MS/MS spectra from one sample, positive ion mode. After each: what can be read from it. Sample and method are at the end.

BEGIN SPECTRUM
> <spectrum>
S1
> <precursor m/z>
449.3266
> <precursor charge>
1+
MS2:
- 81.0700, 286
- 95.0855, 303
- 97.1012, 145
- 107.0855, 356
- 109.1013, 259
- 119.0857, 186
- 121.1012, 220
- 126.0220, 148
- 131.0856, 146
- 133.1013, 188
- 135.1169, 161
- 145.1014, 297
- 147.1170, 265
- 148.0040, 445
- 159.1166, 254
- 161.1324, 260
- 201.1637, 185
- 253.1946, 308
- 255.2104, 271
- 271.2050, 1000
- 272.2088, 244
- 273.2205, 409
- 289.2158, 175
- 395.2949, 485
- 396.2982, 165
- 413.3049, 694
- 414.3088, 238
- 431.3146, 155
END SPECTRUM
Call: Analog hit: 5beta-Bufol | CC(CCCC(C)(O)CO)C1CCC2C3C(O)CC4CC(O)CCC4(C)C3CC(O)C12C | [M+H-2H2O]+ | delta +31.9898 | +O2. That gives C27H45O5+. Treat the relationship as a lead only. It comes off at 217 s.
Annotated peaks: 95.0855 C7H11+ | 107.0855 C8H11+ | 109.1013 C8H13+ | 119.0857 C9H11+ | 121.1012 C9H13+ | 131.0856 C10H11+ | 133.1013 C10H13+ | 135.1169 C10H15+ | 145.1014 C11H13+ | 147.1170 C11H15+ | 159.1166 C12H15+ | 161.1324 C12H17+ | 201.1637 C15H21+ | 255.2104 C19H27+ | 271.2050 C19H27O+ | 273.2205 C19H29O+ | 395.2949 C27H39O2+ | 413.3049 C27H41O3+ | 431.3146 C27H43O4+

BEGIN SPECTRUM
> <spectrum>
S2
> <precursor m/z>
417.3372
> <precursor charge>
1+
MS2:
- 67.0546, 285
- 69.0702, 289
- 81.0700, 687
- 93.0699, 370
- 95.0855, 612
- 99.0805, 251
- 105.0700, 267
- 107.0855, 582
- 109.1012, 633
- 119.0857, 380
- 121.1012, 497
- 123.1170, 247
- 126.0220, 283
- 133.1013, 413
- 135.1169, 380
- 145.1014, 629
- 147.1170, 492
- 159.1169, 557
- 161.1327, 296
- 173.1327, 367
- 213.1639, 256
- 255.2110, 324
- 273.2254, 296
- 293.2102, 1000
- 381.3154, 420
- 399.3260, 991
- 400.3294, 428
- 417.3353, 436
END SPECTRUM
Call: Ion formula C27H45O3+; adduct and structure open. Class: Steroids and steroid derivatives. It comes off at 217 s.
Annotated peaks: 67.0546 C5H7+ | 69.0702 C5H9+ | 81.0700 C6H9+ | 93.0699 C7H9+ | 95.0855 C7H11+ | 99.0805 C6H11O+ | 105.0700 C8H9+ | 107.0855 C8H11+ | 109.1012 C8H13+ | 119.0857 C9H11+ | 121.1012 C9H13+ | 123.1170 C9H15+ | 133.1013 C10H13+ | 135.1169 C10H15+ | 145.1014 C11H13+ | 147.1170 C11H15+ | 159.1169 C12H15+ | 161.1327 C12H17+ | 173.1327 C13H17+ | 213.1639 C16H21+ | 255.2110 C19H27+ | 293.2102 C18H29O3+ | 381.3154 C27H41O+ | 399.3260 C27H43O2+ | 417.3353 precursor

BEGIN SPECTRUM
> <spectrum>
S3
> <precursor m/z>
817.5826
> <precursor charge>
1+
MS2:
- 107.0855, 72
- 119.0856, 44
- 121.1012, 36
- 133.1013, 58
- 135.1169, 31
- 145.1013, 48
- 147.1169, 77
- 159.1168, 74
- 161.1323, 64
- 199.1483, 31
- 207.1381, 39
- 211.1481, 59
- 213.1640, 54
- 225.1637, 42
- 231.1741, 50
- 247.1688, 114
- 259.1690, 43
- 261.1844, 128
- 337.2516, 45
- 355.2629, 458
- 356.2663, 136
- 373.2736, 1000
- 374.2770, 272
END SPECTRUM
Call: Ion formula C48H81O10+; adduct and structure open. Class: Steroids and steroid derivatives. It comes off at 232 s.
Annotated peaks: 107.0855 C8H11+ | 119.0856 C9H11+ | 133.1013 C10H13+ | 145.1013 C11H13+ | 147.1169 C11H15+ | 159.1168 C12H15+ | 161.1323 C12H17+ | 211.1481 C16H19+ | 213.1640 C16H21+ | 225.1637 C17H21+ | 231.1741 C16H23O+ | 247.1688 C16H23O2+ | 259.1690 C17H23O2+ | 261.1844 C17H25O2+ | 337.2516 C24H33O+ | 355.2629 C24H35O2+ | 373.2736 C24H37O3+
Ranked candidates for C24H40O5 [2M+H]+: 0.30 cholic acid, CC(CCC(=O)O)C1CCC2C3C(O)CC4CC(O)CCC4(C)C3CC(O)C12C | 0.70 something else

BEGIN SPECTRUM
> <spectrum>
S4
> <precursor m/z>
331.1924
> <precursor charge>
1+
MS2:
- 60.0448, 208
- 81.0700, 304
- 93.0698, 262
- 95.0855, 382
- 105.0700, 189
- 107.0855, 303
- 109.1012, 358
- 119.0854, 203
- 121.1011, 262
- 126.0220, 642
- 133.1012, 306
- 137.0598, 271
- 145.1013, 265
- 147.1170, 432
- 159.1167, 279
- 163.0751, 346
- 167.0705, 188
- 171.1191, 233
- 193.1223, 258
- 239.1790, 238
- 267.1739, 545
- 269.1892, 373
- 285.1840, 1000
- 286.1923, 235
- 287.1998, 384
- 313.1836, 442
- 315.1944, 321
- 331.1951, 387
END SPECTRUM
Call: Ion formula C20H27O4+; adduct and structure open. It comes off at 226 s.
Annotated peaks: 81.0700 C6H9+ | 93.0698 C7H9+ | 95.0855 C7H11+ | 105.0700 C8H9+ | 107.0855 C8H11+ | 109.1012 C8H13+ | 119.0854 C9H11+ | 121.1011 C9H13+ | 133.1012 C10H13+ | 137.0598 C8H9O2+ | 145.1013 C11H13+ | 147.1170 C11H15+ | 159.1167 C12H15+ | 163.0751 C10H11O2+ | 167.0705 C9H11O3+ | 193.1223 C12H17O2+ | 239.1790 C18H23+ | 267.1739 C19H23O+ | 269.1892 C19H25O+ | 285.1840 C19H25O2+ | 286.1923 C19H26O2+• | 287.1998 C19H27O2+

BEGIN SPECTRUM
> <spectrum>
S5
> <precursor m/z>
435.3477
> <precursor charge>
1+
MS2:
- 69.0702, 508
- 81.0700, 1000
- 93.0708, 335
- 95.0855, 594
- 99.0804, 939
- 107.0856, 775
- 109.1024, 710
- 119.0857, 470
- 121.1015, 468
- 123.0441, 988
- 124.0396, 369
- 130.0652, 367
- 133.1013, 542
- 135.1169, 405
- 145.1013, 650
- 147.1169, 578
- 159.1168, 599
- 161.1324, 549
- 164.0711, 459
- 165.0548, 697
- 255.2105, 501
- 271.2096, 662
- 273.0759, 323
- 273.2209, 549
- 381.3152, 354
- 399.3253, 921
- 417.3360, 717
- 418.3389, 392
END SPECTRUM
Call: Ion formula C27H47O4+; adduct and structure open. It comes off at 217 s.
Annotated peaks: 69.0702 C5H9+ | 81.0700 C6H9+ | 93.0708 C7H9+ | 95.0855 C7H11+ | 99.0804 C6H11O+ | 107.0856 C8H11+ | 119.0857 C9H11+ | 121.1015 C9H13+ | 123.0441 C7H7O2+ | 133.1013 C10H13+ | 135.1169 C10H15+ | 145.1013 C11H13+ | 147.1169 C11H15+ | 159.1168 C12H15+ | 161.1324 C12H17+ | 165.0548 C9H9O3+ | 273.2209 C19H29O+ | 381.3152 C27H41O+ | 399.3253 C27H43O2+ | 417.3360 C27H45O3+

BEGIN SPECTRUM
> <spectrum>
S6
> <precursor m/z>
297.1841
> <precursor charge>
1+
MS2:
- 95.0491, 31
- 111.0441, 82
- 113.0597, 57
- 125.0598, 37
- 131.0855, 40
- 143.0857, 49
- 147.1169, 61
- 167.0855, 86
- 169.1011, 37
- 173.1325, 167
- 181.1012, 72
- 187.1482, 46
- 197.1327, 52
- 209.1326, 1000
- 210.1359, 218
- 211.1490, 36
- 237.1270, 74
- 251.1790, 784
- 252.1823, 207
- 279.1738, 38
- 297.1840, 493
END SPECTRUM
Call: Likely formula C20H24O2 ([M+H]+, ion C20H25O2+). It comes off at 217 s.
Annotated peaks: 111.0441 C6H7O2+ | 113.0597 C6H9O2+ | 143.0857 C11H11+ | 147.1169 C11H15+ | 167.0855 C13H11+ | 173.1325 C13H17+ | 181.1012 C14H13+ | 187.1482 C14H19+ | 197.1327 C15H17+ | 209.1326 C16H17+ | 237.1270 C17H17O+ | 251.1790 C19H23+ | 297.1840 precursor
Ranked candidates for C20H24O2 [M+H]+: 0.44 CC(C)c1ccc2c(c1)CCC1C3=C(CCC21C)C(=O)OC3 | 0.56 something else

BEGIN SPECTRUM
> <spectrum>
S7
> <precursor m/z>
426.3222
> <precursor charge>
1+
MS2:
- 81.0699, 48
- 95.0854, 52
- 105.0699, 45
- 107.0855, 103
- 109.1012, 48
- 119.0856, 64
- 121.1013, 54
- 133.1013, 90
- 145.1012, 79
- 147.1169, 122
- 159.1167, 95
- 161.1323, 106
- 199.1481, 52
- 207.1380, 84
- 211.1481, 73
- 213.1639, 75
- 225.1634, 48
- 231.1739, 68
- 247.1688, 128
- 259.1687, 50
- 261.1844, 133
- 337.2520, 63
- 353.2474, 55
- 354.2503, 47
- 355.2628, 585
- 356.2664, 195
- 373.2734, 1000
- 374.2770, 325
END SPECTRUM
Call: cholic acid, CC(CCC(=O)O)C1CCC2C3C(O)CC4CC(O)CCC4(C)C3CC(O)C12C or a close isomer (C24H40O5, [M+NH4]+). It comes off at 231 s.
Annotated peaks: 81.0699 C6H9+ | 95.0854 C7H11+ | 105.0699 C8H9+ | 107.0855 C8H11+ | 109.1012 C8H13+ | 119.0856 C9H11+ | 121.1013 C9H13+ | 133.1013 C10H13+ | 145.1012 C11H13+ | 147.1169 C11H15+ | 159.1167 C12H15+ | 161.1323 C12H17+ | 199.1481 C15H19+ | 207.1380 C13H19O2+ | 211.1481 C16H19+ | 213.1639 C16H21+ | 225.1634 C17H21+ | 231.1739 C16H23O+ | 337.2520 C24H33O+ | 355.2628 C24H35O2+ | 373.2734 C24H37O3+
Ranked candidates for C24H40O5 [M+NH4]+: 0.44 cholic acid, CC(CCC(=O)O)C1CCC2C3C(O)CC4CC(O)CCC4(C)C3CC(O)C12C | 0.10 Muricholic acid, CC(CCC(=O)O)C1CCC2C3C(O)C(O)C4CC(O)CCC4(C)C3CCC12C | 0.07 CC(CCC(=O)O)C1C(O)CC2C3C(O)CC4CCCCC4(C)C3CC(O)C21C | 0.05 CC(CCC(=O)O)C1CC(O)C2C3CCC4CC(O)CCC4(C)C3C(O)CC12C | 0.04 1,3,12-Trihydroxycholan-24-oic acid, CC(CCC(=O)O)C1CCC2C3CCC4CC(O)CC(O)C4(C)C3CC(O)C12C | 0.30 something else

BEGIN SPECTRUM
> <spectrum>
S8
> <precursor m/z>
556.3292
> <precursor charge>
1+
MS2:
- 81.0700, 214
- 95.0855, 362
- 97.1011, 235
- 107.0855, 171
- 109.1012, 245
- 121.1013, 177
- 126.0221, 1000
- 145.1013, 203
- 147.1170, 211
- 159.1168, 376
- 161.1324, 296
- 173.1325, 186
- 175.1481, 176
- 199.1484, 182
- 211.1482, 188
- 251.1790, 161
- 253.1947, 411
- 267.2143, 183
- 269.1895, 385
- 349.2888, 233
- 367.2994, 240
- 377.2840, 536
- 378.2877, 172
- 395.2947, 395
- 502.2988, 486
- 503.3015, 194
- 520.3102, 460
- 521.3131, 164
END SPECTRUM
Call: Likely formula C29H49NO7S ([M+H]+, ion C29H50NO7S+). Class: Steroids and steroid derivatives. It comes off at 231 s.
Annotated peaks: 81.0700 C6H9+ | 95.0855 C7H11+ | 97.1011 C7H13+ | 107.0855 C8H11+ | 109.1012 C8H13+ | 121.1013 C9H13+ | 126.0221 C2H8NO3S+ | 145.1013 C11H13+ | 147.1170 C11H15+ | 159.1168 C12H15+ | 161.1324 C12H17+ | 173.1325 C13H17+ | 175.1481 C13H19+ | 199.1484 C15H19+ | 211.1482 C16H19+ | 251.1790 C19H23+ | 253.1947 C19H25+ | 267.2143 C17H31S+ | 269.1895 C19H25O+ | 349.2888 C26H37+ | 367.2994 C26H39O+ | 377.2840 C27H37O+ | 395.2947 C27H39O2+ | 502.2988 C29H44NO4S+ | 520.3102 C29H46NO5S+

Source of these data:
Source: Mus musculus
Mass spectrometer: Q-Exactive
Preparation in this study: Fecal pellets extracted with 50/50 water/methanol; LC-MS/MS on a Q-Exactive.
Cage: 12
Treatment: room air control
Time: collection 2
Genotype: LDLR knockout
Medium: high-fat diet
Material: feces
Dose: 4 weeks
Extract: 50/50 water/methanol
Setting: On counter
Latitude and longitude as deposited: 32.84 N, 117.26 W
Data set: Mouse Fecal Metabolites
Accession: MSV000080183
